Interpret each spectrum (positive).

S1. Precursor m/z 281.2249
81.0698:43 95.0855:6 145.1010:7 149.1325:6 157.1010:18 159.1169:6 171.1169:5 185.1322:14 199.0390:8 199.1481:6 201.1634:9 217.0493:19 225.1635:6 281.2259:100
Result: The ion is C21H29+. Confidence 0.92. RT = 4.5 min.
Peak formulas, by exact mass: 81.0698 = C6H9+ | 95.0855 = C7H11+ | 145.1010 = C11H13+ | 149.1325 = C11H17+ | 157.1010 = C12H13+ | 159.1169 = C12H15+ | 171.1169 = C13H15+ | 185.1322 = C14H17+ | 199.1481 = C15H19+ | 201.1634 = C15H21+ | 225.1635 = C17H21+ | 281.2259 = precursor

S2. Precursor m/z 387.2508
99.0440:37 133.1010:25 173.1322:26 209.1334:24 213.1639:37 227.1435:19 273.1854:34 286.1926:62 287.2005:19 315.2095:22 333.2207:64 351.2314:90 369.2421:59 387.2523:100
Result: The ion is C24H35O4+. Class: Steroids and steroid derivatives. Confidence 0.99. RT = 4.5 min.
Peak formulas, by exact mass: 99.0440 = C5H7O2+ | 133.1010 = C10H13+ | 173.1322 = C13H17+ | 209.1334 = C16H17+ | 213.1639 = C16H21+ | 227.1435 = C16H19O+ | 273.1854 = C18H25O2+ | 286.1926 = C19H26O2+• | 287.2005 = C19H27O2+ | 315.2095 = C24H27+ | 333.2207 = C24H29O+ | 351.2314 = C24H31O2+ | 369.2421 = C24H33O3+ | 387.2523 = precursor

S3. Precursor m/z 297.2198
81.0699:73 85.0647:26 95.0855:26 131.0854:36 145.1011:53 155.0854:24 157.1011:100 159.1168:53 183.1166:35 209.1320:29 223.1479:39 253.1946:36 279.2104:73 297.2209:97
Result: Level 3: related to the [M+H-H2O]+ ion of pregnenolone, CC(=O)C1CCC2C3CC=C4CC(O)CCC4(C)C3CCC12C, with -H2 (-2.0157 Da). That gives C21H29O+. The link is tentative. RT = 4.6 min.
Peak formulas, by exact mass: 81.0699 = C6H9+ | 85.0647 = C5H9O+ | 95.0855 = C7H11+ | 131.0854 = C10H11+ | 145.1011 = C11H13+ | 155.0854 = C12H11+ | 157.1011 = C12H13+ | 159.1168 = C12H15+ | 183.1166 = C14H15+ | 209.1320 = C16H17+ | 223.1479 = C17H19+ | 253.1946 = C19H25+ | 279.2104 = C21H27+ | 297.2209 = precursor

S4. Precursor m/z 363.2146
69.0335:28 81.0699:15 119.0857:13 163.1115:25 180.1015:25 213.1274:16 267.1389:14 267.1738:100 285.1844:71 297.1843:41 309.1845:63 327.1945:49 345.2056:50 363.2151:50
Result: Likely formula C21H30O5 ([M+H]+, ion C21H31O5+). Class: Steroids and steroid derivatives. Confidence 0.89. RT = 4.6 min.
Candidates for C21H30O5 [M+H]+, with the chance of each: CC12CCC(=O)C=C1CCC1C2C(=O)CC2(C)C1CCC2(O)C(O)CO, p=0.18 | CC12CCC(=O)C=C1CCC1C2C(O)CC23COC(O)(CO)C2CCC13, p=0.08 | CC12CCC(=O)C=C1CCC1C2C(O)CC2(C)C1CCC21OC1(O)CO, p=0.06 | CC12CCC(=O)C=C1CCC1C2C(=O)CC2(C)C(C(O)CO)CCC12O, p=0.05 | something else, p=0.63
Peak formulas, by exact mass: 69.0335 = C4H5O+ | 81.0699 = C6H9+ | 119.0857 = C9H11+ | 163.1115 = C11H15O+ | 213.1274 = C15H17O+ | 267.1738 = C19H23O+ | 285.1844 = C19H25O2+ | 297.1843 = C20H25O2+ | 309.1845 = C21H25O2+ | 327.1945 = C21H27O3+ | 345.2056 = C21H29O4+ | 363.2151 = precursor

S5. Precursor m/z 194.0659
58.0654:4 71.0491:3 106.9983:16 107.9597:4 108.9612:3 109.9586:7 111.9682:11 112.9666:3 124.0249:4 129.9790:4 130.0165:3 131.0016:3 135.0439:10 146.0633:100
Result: Likely formula C7H15NOS2 ([M+H]+, ion C7H16NOS2+). Confidence 0.96. RT = 4.6 min.
Candidates for C7H15NOS2 [M+H]+, with the chance of each: CSSCCNC(=O)C(C)C (in silico), p=0.21 | something else, p=0.79
Peak formulas, by exact mass: 58.0654 = C3H8N+ | 106.9983 = C3H7S2+ | 124.0249 = C3H10NS2+ | 146.0633 = C6H12NOS+

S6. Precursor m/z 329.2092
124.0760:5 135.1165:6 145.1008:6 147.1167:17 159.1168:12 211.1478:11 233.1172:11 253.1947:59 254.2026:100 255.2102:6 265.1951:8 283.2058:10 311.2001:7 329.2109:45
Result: The ion is C21H29O3+. Class: Steroids and steroid derivatives. Confidence 1.00. RT = 4.6 min.
Peak formulas, by exact mass: 135.1165 = C10H15+ | 145.1008 = C11H13+ | 147.1167 = C11H15+ | 159.1168 = C12H15+ | 211.1478 = C16H19+ | 233.1172 = C14H17O3+ | 253.1947 = C19H25+ | 254.2026 = C19H26+• | 255.2102 = C19H27+ | 265.1951 = C20H25+ | 283.2058 = C20H27O+ | 311.2001 = C21H27O2+ | 329.2109 = precursor

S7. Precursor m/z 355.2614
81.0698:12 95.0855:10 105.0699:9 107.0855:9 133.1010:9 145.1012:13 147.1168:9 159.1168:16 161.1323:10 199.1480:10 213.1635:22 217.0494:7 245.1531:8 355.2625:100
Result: Precursor ion composition C24H35O2+; no structure assigned. RT = 4.6 min.
Peak formulas, by exact mass: 81.0698 = C6H9+ | 95.0855 = C7H11+ | 105.0699 = C8H9+ | 107.0855 = C8H11+ | 133.1010 = C10H13+ | 145.1012 = C11H13+ | 147.1168 = C11H15+ | 159.1168 = C12H15+ | 161.1323 = C12H17+ | 199.1480 = C15H19+ | 213.1635 = C16H21+ | 245.1531 = C16H21O2+ | 355.2625 = precursor

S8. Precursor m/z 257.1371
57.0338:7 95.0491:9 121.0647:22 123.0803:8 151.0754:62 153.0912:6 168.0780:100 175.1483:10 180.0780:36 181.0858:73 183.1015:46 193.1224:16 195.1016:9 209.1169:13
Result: Likely formula C13H20O5 ([M+H]+, ion C13H21O5+). Confidence 0.99. RT = 4.6 min.
Peak formulas, by exact mass: 57.0338 = C3H5O+ | 95.0491 = C6H7O+ | 121.0647 = C8H9O+ | 123.0803 = C8H11O+ | 151.0754 = C9H11O2+ | 153.0912 = C9H13O2+ | 168.0780 = C9H12O3+• | 180.0780 = C10H12O3+• | 181.0858 = C10H13O3+ | 183.1015 = C10H15O3+ | 193.1224 = C12H17O2+ | 195.1016 = C11H15O3+ | 209.1169 = C12H17O3+

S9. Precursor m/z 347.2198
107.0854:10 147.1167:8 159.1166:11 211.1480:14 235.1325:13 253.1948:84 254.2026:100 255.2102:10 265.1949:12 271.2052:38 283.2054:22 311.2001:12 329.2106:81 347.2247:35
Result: The ion is C21H31O4+. Class: Steroids and steroid derivatives. Confidence 0.99. RT = 4.6 min.
Peak formulas, by exact mass: 107.0854 = C8H11+ | 147.1167 = C11H15+ | 159.1166 = C12H15+ | 211.1480 = C16H19+ | 235.1325 = C14H19O3+ | 253.1948 = C19H25+ | 254.2026 = C19H26+• | 255.2102 = C19H27+ | 265.1949 = C20H25+ | 271.2052 = C19H27O+ | 283.2054 = C20H27O+ | 311.2001 = C21H27O2+ | 329.2106 = C21H29O3+ | 347.2247 = precursor

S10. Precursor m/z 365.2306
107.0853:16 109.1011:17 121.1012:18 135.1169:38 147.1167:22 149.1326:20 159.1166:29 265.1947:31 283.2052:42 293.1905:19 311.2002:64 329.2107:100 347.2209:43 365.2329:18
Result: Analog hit: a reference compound | CC(CCC(=O)O)C1CCC2C3C(=O)C(O)C4CC(O)CCC4(C)C3CCC12C | [M+H]+ | delta -42.0470 | -C3H6. Formula C21H32O5, [M+H]+. The scaffold is a hypothesis. RT = 4.6 min.
Peak formulas, by exact mass: 107.0853 = C8H11+ | 109.1011 = C8H13+ | 121.1012 = C9H13+ | 135.1169 = C10H15+ | 147.1167 = C11H15+ | 149.1326 = C11H17+ | 159.1166 = C12H15+ | 265.1947 = C20H25+ | 283.2052 = C20H27O+ | 293.1905 = C21H25O+ | 311.2002 = C21H27O2+ | 329.2107 = C21H29O3+ | 347.2209 = C21H31O4+ | 365.2329 = precursor

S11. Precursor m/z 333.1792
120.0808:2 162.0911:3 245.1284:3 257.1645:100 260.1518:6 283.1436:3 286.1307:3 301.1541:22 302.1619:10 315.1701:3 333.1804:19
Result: Likely formula C18H24N2O4 ([M+H]+, ion C18H25N2O4+). Confidence 0.97. RT = 4.6 min.
Peak formulas, by exact mass: 257.1645 = C16H21N2O+ | 301.1541 = C17H21N2O3+ | 302.1619 = C17H22N2O3+• | 333.1804 = precursor

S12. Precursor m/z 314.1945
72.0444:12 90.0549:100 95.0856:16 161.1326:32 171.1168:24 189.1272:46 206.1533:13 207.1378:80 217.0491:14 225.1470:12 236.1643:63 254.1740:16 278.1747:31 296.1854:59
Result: The ion is C16H28NO5+. Confidence 0.97. RT = 4.6 min.
Peak formulas, by exact mass: 72.0444 = C3H6NO+ | 90.0549 = C3H8NO2+ | 95.0856 = C7H11+ | 161.1326 = C12H17+ | 171.1168 = C13H15+ | 189.1272 = C13H17O+ | 206.1533 = C13H20NO+ | 207.1378 = C13H19O2+ | 236.1643 = C14H22NO2+ | 254.1740 = C14H24NO3+ | 278.1747 = C16H24NO3+ | 296.1854 = C16H26NO4+

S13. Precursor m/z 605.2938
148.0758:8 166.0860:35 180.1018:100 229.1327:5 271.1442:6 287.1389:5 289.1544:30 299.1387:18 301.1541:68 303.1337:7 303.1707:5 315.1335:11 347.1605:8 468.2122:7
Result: Likely formula C33H40N4O7 ([M+H]+, ion C33H41N4O7+). Class: Tetrapyrroles and derivatives. Confidence 0.94. RT = 4.7 min.
Peak formulas, by exact mass: 148.0758 = C9H10NO+ | 166.0860 = C9H12NO2+ | 180.1018 = C10H14NO2+ | 229.1327 = C14H17N2O+ | 271.1442 = C16H19N2O2+ | 287.1389 = C16H19N2O3+ | 289.1544 = C16H21N2O3+ | 299.1387 = C17H19N2O3+ | 301.1541 = C17H21N2O3+ | 303.1337 = C16H19N2O4+ | 303.1707 = C17H23N2O3+ | 315.1335 = C17H19N2O4+ | 347.1605 = C18H23N2O5+ | 468.2122 = C25H30N3O6+

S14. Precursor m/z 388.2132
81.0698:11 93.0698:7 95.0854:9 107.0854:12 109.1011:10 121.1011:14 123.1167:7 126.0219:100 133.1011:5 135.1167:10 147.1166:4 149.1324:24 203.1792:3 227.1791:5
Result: Likely formula C19H33NO5S ([M+H]+, ion C19H34NO5S+). Confidence 0.70. RT = 4.7 min.
Candidates for C19H33NO5S [M+H]+, with the chance of each: CC(=CCCC(C)=CCNCCS(=O)(=O)O)CCC=C(C)CCC(=O)O (in silico), p=0.13 | something else, p=0.87
Peak formulas, by exact mass: 81.0698 = C6H9+ | 93.0698 = C7H9+ | 95.0854 = C7H11+ | 107.0854 = C8H11+ | 109.1011 = C8H13+ | 121.1011 = C9H13+ | 123.1167 = C9H15+ | 126.0219 = C2H8NO3S+ | 133.1011 = C10H13+ | 135.1167 = C10H15+ | 147.1166 = C11H15+ | 149.1324 = C11H17+ | 227.1791 = C17H23+

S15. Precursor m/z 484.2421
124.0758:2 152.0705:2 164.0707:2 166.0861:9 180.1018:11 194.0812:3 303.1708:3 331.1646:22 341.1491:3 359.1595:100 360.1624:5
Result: Likely formula C26H33N3O6 ([M+H]+, ion C26H34N3O6+). Confidence 0.94. RT = 4.7 min.
Peak formulas, by exact mass: 166.0861 = C9H12NO2+ | 180.1018 = C10H14NO2+ | 331.1646 = C18H23N2O4+ | 359.1595 = C19H23N2O5+

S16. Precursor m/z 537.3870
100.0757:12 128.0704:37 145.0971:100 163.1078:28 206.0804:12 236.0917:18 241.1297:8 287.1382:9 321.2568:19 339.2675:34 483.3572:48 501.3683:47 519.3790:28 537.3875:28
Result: Likely formula C30H52N2O6 ([M+H]+, ion C30H53N2O6+). Class: Steroids and steroid derivatives. Confidence 0.93. RT = 4.7 min.
Candidates for C30H52N2O6 [M+H]+, with the chance of each: CC(CCC(=O)NC(CCC(O)CN)C(=O)O)C1CCC2C3CCC4CC(O)CCC4(C)C3CC(O)C12C (in silico), p=0.15 | CC(CCC(=O)NC(C(=O)O)C(O)CCCN)C1CCC2C3CCC4CC(O)CCC4(C)C3CC(O)C12C (in silico), p=0.05 | something else, p=0.80
Peak formulas, by exact mass: 100.0757 = C5H10NO+ | 128.0704 = C6H10NO2+ | 145.0971 = C6H13N2O2+ | 163.1078 = C6H15N2O3+ | 206.0804 = C11H12NO3+ | 236.0917 = C12H14NO4+ | 287.1382 = C16H19N2O3+ | 483.3572 = C30H47N2O3+ | 501.3683 = C30H49N2O4+ | 519.3790 = C30H51N2O5+ | 537.3875 = precursor

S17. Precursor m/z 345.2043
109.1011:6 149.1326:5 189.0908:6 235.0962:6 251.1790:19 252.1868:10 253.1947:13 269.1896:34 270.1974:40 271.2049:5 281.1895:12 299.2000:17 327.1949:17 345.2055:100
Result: The ion is C21H29O4+. Confidence 0.99. RT = 4.7 min.
Peak formulas, by exact mass: 109.1011 = C8H13+ | 149.1326 = C11H17+ | 189.0908 = C12H13O2+ | 235.0962 = C13H15O4+ | 251.1790 = C19H23+ | 252.1868 = C19H24+• | 253.1947 = C19H25+ | 269.1896 = C19H25O+ | 270.1974 = C19H26O+• | 271.2049 = C19H27O+ | 281.1895 = C20H25O+ | 299.2000 = C20H27O2+ | 327.1949 = C21H27O3+ | 345.2055 = precursor

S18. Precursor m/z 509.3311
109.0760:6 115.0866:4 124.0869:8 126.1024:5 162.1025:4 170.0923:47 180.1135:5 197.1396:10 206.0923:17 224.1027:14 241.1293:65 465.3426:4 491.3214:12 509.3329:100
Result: Likely formula C26H44N4O6 ([M+H]+, ion C26H45N4O6+). Confidence 1.00. RT = 4.7 min.
Candidates for C26H44N4O6 [M+H]+, with the chance of each: Cn1cncc1CC(NC(=O)CCNC(=O)CCCCCCCCCCCCCCC(=O)O)C(=O)O (in silico), p=0.25 | something else, p=0.75
Peak formulas, by exact mass: 109.0760 = C6H9N2+ | 115.0866 = C5H11N2O+ | 124.0869 = C6H10N3+ | 126.1024 = C6H12N3+ | 162.1025 = C9H12N3+ | 170.0923 = C7H12N3O2+ | 180.1135 = C9H14N3O+ | 197.1396 = C9H17N4O+ | 206.0923 = C10H12N3O2+ | 224.1027 = C10H14N3O3+ | 241.1293 = C10H17N4O3+ | 465.3426 = C25H45N4O4+ | 491.3214 = C26H43N4O5+ | 509.3329 = precursor

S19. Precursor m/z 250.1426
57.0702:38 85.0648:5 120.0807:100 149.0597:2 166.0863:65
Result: The ion is C14H20NO3+. Class: Carboxylic acids and derivatives. Confidence 1.00. RT = 4.8 min.
Peak formulas, by exact mass: 57.0702 = C4H9+ | 85.0648 = C5H9O+ | 120.0807 = C8H10N+ | 166.0863 = C9H12NO2+

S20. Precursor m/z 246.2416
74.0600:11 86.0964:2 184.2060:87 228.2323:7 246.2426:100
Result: Likely formula C14H31NO2 ([M+H]+, ion C14H32NO2+). Confidence 0.94. RT = 4.8 min.
Peak formulas, by exact mass: 74.0600 = C3H8NO+ | 184.2060 = C12H26N+ | 228.2323 = C14H30NO+ | 246.2426 = precursor

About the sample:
Organism: Panthera leo
Acquired on: Q Exactive
This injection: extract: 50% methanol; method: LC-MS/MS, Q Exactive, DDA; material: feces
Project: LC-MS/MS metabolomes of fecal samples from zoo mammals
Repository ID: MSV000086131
